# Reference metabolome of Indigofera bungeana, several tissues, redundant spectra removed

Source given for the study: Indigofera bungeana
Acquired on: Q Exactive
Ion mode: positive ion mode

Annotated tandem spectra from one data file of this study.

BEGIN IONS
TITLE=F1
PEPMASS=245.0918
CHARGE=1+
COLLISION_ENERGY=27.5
159.0917 100 C10H11N2+ (C3H2O3 lost)
132.0808 56 C9H10N+
185.0710 46 C11H9N2O+ (C2H4O2 lost)
227.0815 35 C13H11N2O2+ (H2O lost)
245.0923 15 precursor
184.0757 15 C12H10NO+ (CH3NO2 lost)
130.0652 13 C9H8N+
201.1023 11 C12H13N2O+ (CO2 lost)
160.0757 9 C10H10NO+ (C3H3NO2 lost)
157.0760 9 C10H9N2+ (C3H4O3 lost)
142.0651 8 C10H8N+
200.0706 7 C12H10NO2+ (CH3NO lost)
158.0837 7
117.0574 5
END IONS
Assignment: Composition C13H13N2O3+; not identified further.
Candidates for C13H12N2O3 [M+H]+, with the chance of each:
- O=C(O)CC(=O)NC=Cc1c[nH]c2ccccc12 (in silico): 0.10
- 4-(1H-indol-3-yl)-2-oxopyrrolidine-3-carboxylic acid, O=C(O)C1C(=O)NCC1c1c[nH]c2ccccc12: 0.08
- something else: 0.82

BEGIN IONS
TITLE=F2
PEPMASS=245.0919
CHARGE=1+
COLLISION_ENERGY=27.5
159.0917 100 C10H11N2+ (C3H2O3 lost)
132.0808 51 C9H10N+
185.0709 46 C11H9N2O+ (C2H4O2 lost)
227.0814 37 C13H11N2O2+ (H2O lost)
184.0757 17 C12H10NO+ (CH3NO2 lost)
245.0921 16 precursor
201.1023 12 C12H13N2O+ (CO2 lost)
130.0652 12 C9H8N+
160.0758 8 C10H10NO+ (C3H3NO2 lost)
200.0706 8 C12H10NO2+ (CH3NO lost)
142.0652 7 C10H8N+
157.0761 7 C10H9N2+ (C3H4O3 lost)
158.0839 6
167.0604 4 C11H7N2+ (C2H6O3 lost)
END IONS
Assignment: Composition C13H13N2O3+; not identified further.
Candidates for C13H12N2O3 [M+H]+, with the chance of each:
- O=C(O)CC(=O)NC=Cc1c[nH]c2ccccc12 (in silico): 0.10
- 4-(1H-indol-3-yl)-2-oxopyrrolidine-3-carboxylic acid, O=C(O)C1C(=O)NCC1c1c[nH]c2ccccc12: 0.08
- something else: 0.82

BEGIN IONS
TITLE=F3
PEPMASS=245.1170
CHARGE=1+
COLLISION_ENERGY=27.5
203.1066 100 C13H15O2+ (C2H2O lost)
245.1174 63 precursor
135.0805 62 C9H11O+
199.1118 51 C14H15O+ (CH2O2 lost)
227.1066 50 C15H15O2+ (H2O lost)
217.1224 45 C14H17O2+ (CO lost)
97.0653 40
156.0935 34 C12H12+•
143.0858 28 C11H11+
107.0859 27 C8H11+
171.1168 27 C13H15+ (C2H2O3 lost)
69.0343 26 C4H5O+
105.0703 24 C8H9+
128.0620 24 C10H8+•
END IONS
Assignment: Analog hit: parthenolide | C=C1C(=O)OC2C1CCC(C)=CCCC1(C)OC21 | [M+H-H2O]+ | delta +13.9793 | +O -H2. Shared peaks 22, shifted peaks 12. Ion formula C15H17O3+. Treat the relationship as a lead only.

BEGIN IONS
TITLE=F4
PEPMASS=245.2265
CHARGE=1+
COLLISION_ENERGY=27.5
245.2267 100 precursor
105.0704 72 C8H9+
95.0860 69 C7H11+
133.1015 67 C10H13+
81.0707 63 C6H9+
67.0549 58 C5H7+
119.0859 55 C9H11+
91.0548 55 C7H7+
93.0706 54 C7H9+
161.1328 54 C12H17+ (C6H12 lost)
121.1012 42 C9H13+
79.0548 41 C6H7+
147.1168 40 C11H15+ (C7H14 lost)
107.0858 36 C8H11+
END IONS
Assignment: Composition C18H29+; not identified further.

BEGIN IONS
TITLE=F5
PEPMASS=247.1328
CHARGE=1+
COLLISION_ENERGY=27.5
137.0961 100 C9H13O+
124.0884 86
151.0754 59 C9H11O2+ (C6H8O lost)
95.0861 59 C7H11+
187.1118 56 C13H15O+ (C2H4O2 lost)
109.1015 56 C8H13+
247.1327 50 precursor
111.0444 50 C6H7O2+
109.0652 43 C7H9O+
81.0705 42 C6H9+
189.0909 37 C12H13O2+ (C3H6O lost)
67.0550 34 C5H7+
69.0343 34 C4H5O+
119.0858 34 C9H11+
END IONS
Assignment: Composition C15H19O3+; not identified further.

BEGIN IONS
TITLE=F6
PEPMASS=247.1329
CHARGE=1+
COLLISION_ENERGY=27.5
137.0961 100 C9H13O+
124.0885 72
187.1119 54 C13H15O+ (C2H4O2 lost)
109.1015 53 C8H13+
95.0861 51 C7H11+
151.0754 51 C9H11O2+ (C6H8O lost)
247.1328 50 precursor
111.0444 47 C6H7O2+
109.0651 47 C7H9O+
81.0705 43 C6H9+
189.0911 37 C12H13O2+ (C3H6O lost)
69.0343 36 C4H5O+
119.0858 34 C9H11+
67.0550 33 C5H7+
END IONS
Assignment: Composition C15H19O3+; not identified further.

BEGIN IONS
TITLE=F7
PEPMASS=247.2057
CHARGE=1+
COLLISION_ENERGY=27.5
149.0963 100 C10H13O+ (C7H14 lost)
247.2058 72 precursor
79.0550 42 C6H7+
107.0496 40 C7H7O+
55.0551 29 C4H7+
93.0705 24 C7H9+
107.0860 20 C8H11+
81.0706 15 C6H9+
67.0551 14 C5H7+
121.1014 13 C9H13+
91.0548 12 C7H7+
95.0861 10 C7H11+
105.0704 10 C8H9+
109.1015 8 C8H13+
END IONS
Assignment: Composition C17H27O+; not identified further.

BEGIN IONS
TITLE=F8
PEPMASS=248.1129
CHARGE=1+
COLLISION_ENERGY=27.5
86.0970 100 C5H12N+
202.1073 58 C9H16NO4+ (CH2O2 lost)
184.0969 42 C9H14NO3+ (CH2O2 + H2O lost)
69.0707 32 C5H9+
116.0345 22 C4H6NO3+
166.0864 21 C9H12NO2+ (CH6O4 lost)
98.0242 20 C4H4NO2+
110.0241 17 C5H4NO2+
134.0449 16 C4H8NO4+
136.0616 13
156.1019 9 C8H14NO2+ (C2H4O4 lost)
147.1168 9
119.0859 8 C9H11+
105.0705 6 C8H9+
END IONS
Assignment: C10H18NO6+; most likely C10H17NO6 as [M+H]+. No structure assigned. Class: Carboxylic acids and derivatives.
Candidates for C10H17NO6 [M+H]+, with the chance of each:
- CCC(C)C(NC(=O)C(O)CC(=O)O)C(=O)O (in silico): 0.16
- CCC(C)C(NC(=O)CC(O)C(=O)O)C(=O)O: 0.05
- something else: 0.79
